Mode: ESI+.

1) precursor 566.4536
57.068 / 4.5; 60.081 / 16.9 = C3H10N+; 69.070 / 5.0 = C5H9+; 89.057 / 5.3;
104.106 / 100.0 = C5H14NO+; 124.998 / 6.8; 133.085 / 3.4; 145.063 / 4.1;
171.118 / 2.7; 184.072 / 9.9; 301.272 / 2.6; 340.298 / 3.8;
549.469 / 3.0; 566.454 / 85.6 = C30H65NO6P+ (precursor)
Result: Likely formula C30H64NO6P ([M+H]+, ion C30H65NO6P+). Class: Glycerophospholipids. RT 477 s.

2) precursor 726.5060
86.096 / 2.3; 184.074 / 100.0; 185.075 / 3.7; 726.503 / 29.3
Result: Lipid: PC 32:4 (C40H72NO8P, [M+H]+). Sum composition; the individual chains are not resolved. RT 520 s.

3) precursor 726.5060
56.049 / 4.5 = C3H6N+; 57.070 / 3.0; 60.081 / 8.0 = C3H10N+; 71.085 / 3.1;
86.096 / 37.6 = C5H12N+; 97.100 / 3.4; 124.999 / 12.5 = C2H6O4P+; 166.063 / 2.5;
184.073 / 100.0; 185.077 / 2.7
Result: Level 3: PC 32:4 | C40H72NO8P | [M+H]+. Sum composition; the individual chains are not resolved. RT 525 s.

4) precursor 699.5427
57.068 / 2.7; 60.081 / 20.2 = C3H10N+; 61.087 / 3.6; 67.055 / 3.8;
71.072 / 6.1; 86.096 / 38.5 = C5H12N+; 98.984 / 3.3; 124.999 / 9.1;
126.001 / 3.0; 133.100 / 6.3 = C10H13+; 167.980 / 5.8; 177.092 / 4.3 = C11H13O2+;
184.072 / 100.0; 457.212 / 4.7
Result: Fragments are those of a sphingomyelin. Mass fits SM 34:3;O2, C39H75N2O6P, as [M+H]+. RT 526 s.

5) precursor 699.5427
60.081 / 20.9 = C3H10N+; 71.086 / 12.5 = C5H11+; 83.085 / 4.0 = C6H11+; 85.103 / 4.7;
86.096 / 66.4 = C5H12N+; 93.068 / 10.1; 97.101 / 3.1; 100.060 / 4.9;
104.105 / 3.3; 124.936 / 6.1; 125.000 / 43.8 = C2H6O4P+; 184.073 / 100.0;
185.070 / 4.6 = C11H9N2O+; 197.125 / 5.2
Result: [M+H]+ of SM 34:3;O2, C39H75N2O6P (rule-based lipid annotation). RT 528 s.

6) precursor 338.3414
55.054 / 100.0 = C4H7+; 57.069 / 32.0 = C4H9+; 67.054 / 24.4 = C5H7+; 69.070 / 41.8 = C5H9+;
71.048 / 17.1 = C4H7O+; 79.053 / 34.9 = C6H7+; 81.068 / 66.5; 105.071 / 20.5;
117.069 / 9.8; 181.099 / 5.9
Result: Composition C22H44NO+; not identified further. Class: Fatty Acyls. RT 529 s.

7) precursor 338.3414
55.054 / 100.0 = C4H7+; 57.070 / 30.1 = C4H9+; 72.081 / 21.9 = C4H10N+; 195.081 / 10.8
Result: Composition C22H44NO+; not identified further. RT 530 s.
Structure candidates for C22H45NO2 [M+H-H2O]+, most likely first: 14% N-(4-hydroxybutyl)octadecanamide, CCCCCCCCCCCCCCCCCC(=O)NCCCCO; 86% not listed

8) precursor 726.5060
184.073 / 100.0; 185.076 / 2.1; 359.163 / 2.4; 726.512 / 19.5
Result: [M+H]+ of PC 32:4, C40H72NO8P (rule-based lipid annotation). Only the total of carbons and double bonds is known. RT 530 s.

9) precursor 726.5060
60.080 / 3.6; 71.086 / 2.3; 83.048 / 2.4; 86.096 / 38.6 = C5H12N+;
87.043 / 2.2; 124.999 / 12.9 = C2H6O4P+; 184.073 / 100.0; 185.075 / 3.6;
238.160 / 3.2; 640.464 / 2.4
Result: [M+H]+ of PC 32:4, C40H72NO8P (rule-based lipid annotation). Sum composition; the individual chains are not resolved. RT 530 s.

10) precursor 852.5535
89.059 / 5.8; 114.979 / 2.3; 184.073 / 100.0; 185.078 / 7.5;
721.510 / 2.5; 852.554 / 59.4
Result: Fragments are those of a phosphatidylcholine. Mass fits PC 42:11, C50H78NO8P, as [M+H]+. RT 548 s.

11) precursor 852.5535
86.096 / 8.5 = C5H12N+; 141.053 / 4.1; 160.042 / 3.5; 184.073 / 100.0;
185.074 / 19.9; 473.803 / 3.8; 528.412 / 4.6; 568.338 / 6.9 = C30H51NO7P+;
584.687 / 5.8; 627.466 / 3.6; 793.506 / 4.3; 802.888 / 4.0;
834.592 / 2.8; 852.554 / 85.5 = C50H79NO8P+ (precursor)
Result: Lipid: PC 42:11 (C50H78NO8P, [M+H]+). Only the total of carbons and double bonds is known. RT 549 s.

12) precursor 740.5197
57.033 / 5.1 = C3H5O+; 57.070 / 7.6 = C4H9+; 60.081 / 10.3 = C3H10N+; 71.085 / 9.4 = C5H11+;
80.974 / 5.3 = H2O3P+; 86.096 / 47.2 = C5H12N+; 91.054 / 3.3; 98.982 / 5.0;
104.108 / 7.6; 125.000 / 13.2 = C2H6O4P+; 148.004 / 3.3; 184.073 / 100.0;
186.078 / 4.0; 187.083 / 4.0
Result: Composition C41H75NO8P+; not identified further. Class: Glycerophospholipids. RT 551 s.

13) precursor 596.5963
57.070 / 46.3 = C4H9+; 58.075 / 9.2; 69.070 / 10.9 = C5H9+; 70.065 / 58.3;
71.086 / 28.9 = C5H11+; 88.076 / 100.0; 98.104 / 12.5; 102.093 / 26.8;
201.160 / 9.9; 283.260 / 26.0; 284.264 / 15.8; 292.949 / 10.4;
297.336 / 9.3; 340.356 / 11.0 = C22H46NO+
Result: Composition C38H78NO3+; not identified further. RT 553 s.

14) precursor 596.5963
55.055 / 38.5 = C4H7+; 57.070 / 100.0 = C4H9+; 70.065 / 42.3; 71.086 / 24.3 = C5H11+;
73.028 / 20.5 = C3H5O2+; 77.038 / 13.5 = C6H5+; 81.070 / 18.8 = C6H9+; 85.100 / 14.1 = C6H13+;
88.075 / 36.4; 102.091 / 22.0; 111.115 / 20.2; 283.261 / 75.4 = C18H35O2+;
340.358 / 28.3 = C22H46NO+; 359.370 / 12.5
Result: Composition C38H78NO3+; not identified further. RT 554 s.

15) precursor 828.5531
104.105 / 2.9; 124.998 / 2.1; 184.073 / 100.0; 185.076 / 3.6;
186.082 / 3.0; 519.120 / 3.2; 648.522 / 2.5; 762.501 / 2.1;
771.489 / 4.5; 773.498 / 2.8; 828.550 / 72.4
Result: Lipid: PC 40:9 (C48H78NO8P, [M+H]+). Only the total of carbons and double bonds is known. RT 555 s.

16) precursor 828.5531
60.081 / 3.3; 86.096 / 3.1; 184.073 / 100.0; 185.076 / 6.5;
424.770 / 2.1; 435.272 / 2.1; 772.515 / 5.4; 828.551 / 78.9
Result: PC 40:9, C48H78NO8P, [M+H]+; phosphatidylcholine by its class-specific fragments. Sum composition; the individual chains are not resolved. RT 556 s.

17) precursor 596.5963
55.054 / 13.7 = C4H7+; 57.070 / 100.0 = C4H9+; 67.055 / 20.8 = C5H7+; 69.070 / 24.0 = C5H9+;
70.065 / 32.3; 71.086 / 30.1 = C5H11+; 79.054 / 13.8 = C6H7+; 80.047 / 13.7;
81.072 / 16.6; 83.087 / 17.9; 88.075 / 92.9; 102.091 / 20.2;
283.263 / 41.8 = C18H35O2+; 340.355 / 22.6 = C22H46NO+
Result: Composition C38H78NO3+; not identified further. RT 557 s.

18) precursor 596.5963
55.054 / 19.4 = C4H7+; 57.070 / 64.3 = C4H9+; 58.065 / 37.4; 70.066 / 65.5;
71.067 / 25.4; 71.086 / 66.1 = C5H11+; 81.068 / 26.3; 86.095 / 13.6;
88.076 / 100.0; 102.091 / 58.2; 121.099 / 15.1; 133.048 / 14.6;
283.261 / 51.8; 312.321 / 13.7
Result: Composition C38H78NO3+; not identified further. RT 561 s.

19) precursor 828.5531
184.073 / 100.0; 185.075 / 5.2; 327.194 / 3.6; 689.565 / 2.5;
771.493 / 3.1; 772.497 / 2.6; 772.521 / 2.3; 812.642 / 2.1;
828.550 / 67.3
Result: Fragments are those of a phosphatidylcholine. Mass fits PC 40:9, C48H78NO8P, as [M+H]+. RT 561 s.

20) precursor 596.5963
57.033 / 11.1 = C3H5O+; 57.070 / 80.1 = C4H9+; 58.064 / 14.9; 67.054 / 13.3 = C5H7+;
71.086 / 35.9 = C5H11+; 81.069 / 19.9 = C6H9+; 85.100 / 60.5 = C6H13+; 88.075 / 100.0;
95.085 / 23.0 = C7H11+; 102.092 / 14.9; 269.301 / 12.4; 283.263 / 49.4 = C18H35O2+;
312.327 / 11.5 = C20H42NO+; 340.356 / 31.4 = C22H46NO+
Result: Composition C38H78NO3+; not identified further. RT 562 s.

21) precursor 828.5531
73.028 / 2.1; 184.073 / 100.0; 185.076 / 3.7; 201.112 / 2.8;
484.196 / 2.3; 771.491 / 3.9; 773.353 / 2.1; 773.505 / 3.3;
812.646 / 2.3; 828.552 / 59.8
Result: Lipid: PC 40:9 (C48H78NO8P, [M+H]+). Sum composition; the individual chains are not resolved. RT 562 s.

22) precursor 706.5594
57.070 / 12.0 = C4H9+; 58.065 / 15.9 = C3H8N+; 60.081 / 6.7; 61.083 / 6.4;
69.068 / 7.2; 74.047 / 6.2; 95.084 / 10.6; 107.083 / 6.1;
133.100 / 5.8 = C10H13+; 144.102 / 7.8 = C7H14NO2+; 184.073 / 5.2; 236.148 / 100.0 = C10H22NO5+;
237.151 / 8.4; 446.345 / 11.5 = C24H48NO6+
Result: [M+H]+ of DGTS 32:3, C42H75NO7 (rule-based lipid annotation). RT 563 s.

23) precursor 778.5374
57.070 / 2.9; 60.081 / 10.4 = C3H10N+; 71.074 / 2.8; 71.086 / 2.9;
86.096 / 24.3 = C5H12N+; 87.100 / 3.4; 91.054 / 2.7; 98.984 / 3.2;
120.966 / 2.9; 125.000 / 25.4 = C2H6O4P+; 166.060 / 2.8; 184.073 / 100.0;
185.076 / 2.8; 236.150 / 5.0 = C10H22NO5+
Result: Fragments are those of a phosphatidylcholine. Mass fits PC 36:6, C44H76NO8P, as [M+H]+. Sum composition; the individual chains are not resolved. RT 564 s.

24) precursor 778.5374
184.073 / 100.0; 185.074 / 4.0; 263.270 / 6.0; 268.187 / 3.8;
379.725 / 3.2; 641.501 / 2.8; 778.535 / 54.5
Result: Level 3: PC 36:6 | C44H76NO8P | [M+H]+. Only the total of carbons and double bonds is known. RT 565 s.

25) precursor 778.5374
60.081 / 6.5 = C3H10N+; 67.055 / 2.3; 71.072 / 5.2; 85.099 / 4.9;
86.096 / 40.9 = C5H12N+; 87.099 / 3.2; 104.105 / 2.0; 124.999 / 15.6 = C2H6O4P+;
184.073 / 100.0; 185.075 / 5.2; 186.078 / 2.5; 211.106 / 2.7
Result: phosphatidylcholine; PC 36:6; C44H76NO8P; [M+H]+. RT 565 s.

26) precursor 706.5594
57.070 / 17.4 = C4H9+; 58.065 / 23.3 = C3H8N+; 59.072 / 8.2; 60.081 / 9.7;
85.029 / 11.4; 86.096 / 16.1; 93.068 / 6.7; 107.085 / 7.9 = C8H11+;
113.058 / 5.8; 144.102 / 17.1 = C7H14NO2+; 162.112 / 9.8 = C7H16NO3+; 184.074 / 13.5;
236.149 / 100.0 = C10H22NO5+; 237.153 / 15.9
Result: DGTS 32:3, C42H75NO7, [M+H]+; DGTS or DGTA betaine lipid by its class-specific fragments. RT 566 s.

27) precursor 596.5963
55.053 / 22.5 = C4H7+; 57.070 / 100.0 = C4H9+; 58.072 / 18.1; 70.065 / 58.5;
71.085 / 28.4 = C5H11+; 81.068 / 27.6; 86.096 / 25.0; 88.075 / 34.6;
97.087 / 18.8; 100.113 / 28.1; 102.091 / 50.0; 195.116 / 16.4;
283.262 / 17.4 = C18H35O2+; 340.351 / 23.4
Result: Composition C38H78NO3+; not identified further. RT 567 s.

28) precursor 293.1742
65.038 / 16.0 = C5H5+; 66.040 / 15.7; 71.086 / 46.0 = C5H11+; 93.034 / 22.6;
121.027 / 64.2; 146.058 / 19.4; 146.078 / 4.7; 149.023 / 100.0 = C8H5O3+;
150.023 / 13.6
Result: Likely formula C17H24O4 ([M+H]+, ion C17H25O4+). RT 571 s.
Structure candidates for C17H24O4 [M+H]+, most likely first: 12% monoisononyl phthalate, CC(C)CCCCCCOC(=O)c1ccccc1C(=O)O; 8% 2-nonoxycarbonylbenzoic acid, CCCCCCCCCOC(=O)c1ccccc1C(=O)O; 80% not listed

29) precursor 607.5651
55.054 / 21.9 = C4H7+; 57.034 / 13.8 = C3H5O+; 57.070 / 100.0 = C4H9+; 58.073 / 11.2;
67.055 / 23.9 = C5H7+; 68.057 / 13.1; 69.070 / 31.8 = C5H9+; 71.085 / 38.5 = C5H11+;
81.068 / 20.5; 83.086 / 21.4 = C6H11+; 84.090 / 10.6; 85.100 / 28.0 = C6H13+;
95.085 / 22.4 = C7H11+; 97.062 / 12.8
Result: Composition C39H75O4+; not identified further. RT 578 s.

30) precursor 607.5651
57.071 / 16.1 = C4H9+; 81.070 / 8.1 = C6H9+; 83.084 / 10.6 = C6H11+; 85.101 / 5.5 = C6H13+;
95.083 / 7.9; 97.101 / 13.2 = C7H13+; 104.106 / 7.3; 123.115 / 5.9;
177.110 / 8.0; 207.173 / 6.4 = C14H23O+; 267.267 / 10.8 = C18H35O+; 296.293 / 9.0;
591.351 / 7.2; 607.565 / 100.0 = C39H75O4+ (precursor)
Result: Composition C39H75O4+; not identified further. RT 580 s.

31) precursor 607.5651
55.054 / 25.1 = C4H7+; 57.070 / 100.0 = C4H9+; 67.053 / 7.6 = C5H7+; 69.070 / 5.9 = C5H9+;
71.049 / 21.6 = C4H7O+; 71.085 / 47.8 = C5H11+; 72.088 / 5.5; 81.070 / 10.7 = C6H9+;
83.086 / 7.4 = C6H11+; 85.100 / 9.6; 95.086 / 12.4; 109.100 / 10.0 = C8H13+;
135.079 / 5.7; 310.307 / 7.7
Result: Composition C39H75O4+; not identified further. RT 582 s.

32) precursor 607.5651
55.054 / 10.2 = C4H7+; 57.070 / 100.0 = C4H9+; 67.054 / 24.4 = C5H7+; 71.085 / 27.7 = C5H11+;
81.070 / 18.3 = C6H9+; 83.084 / 7.6; 85.101 / 13.7 = C6H13+; 95.084 / 18.9 = C7H11+;
97.102 / 5.5 = C7H13+; 103.033 / 6.1; 281.293 / 7.3; 282.280 / 5.8;
283.258 / 4.9; 310.311 / 6.7
Result: Composition C39H75O4+; not identified further. RT 588 s.

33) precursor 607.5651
57.070 / 100.0 = C4H9+; 58.074 / 14.4; 67.054 / 10.6 = C5H7+; 69.070 / 10.7 = C5H9+;
71.085 / 38.3 = C5H11+; 72.090 / 3.7; 81.068 / 5.9; 85.101 / 17.3 = C6H13+;
87.044 / 5.4 = C4H7O2+; 95.086 / 31.4 = C7H11+; 97.100 / 6.1; 158.106 / 4.7;
282.277 / 6.1; 310.312 / 14.2
Result: Composition C39H75O4+; not identified further. RT 589 s.

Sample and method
Organism: Tunicata
Acquired on: 6545 Q-TOF LC/MS
Study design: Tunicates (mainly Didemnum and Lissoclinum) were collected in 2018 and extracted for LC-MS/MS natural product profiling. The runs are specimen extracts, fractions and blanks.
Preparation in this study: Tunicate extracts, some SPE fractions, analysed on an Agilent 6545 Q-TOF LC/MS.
Method: Agilent 6545 Q-TOF LC/MS
Material: tunicate
Data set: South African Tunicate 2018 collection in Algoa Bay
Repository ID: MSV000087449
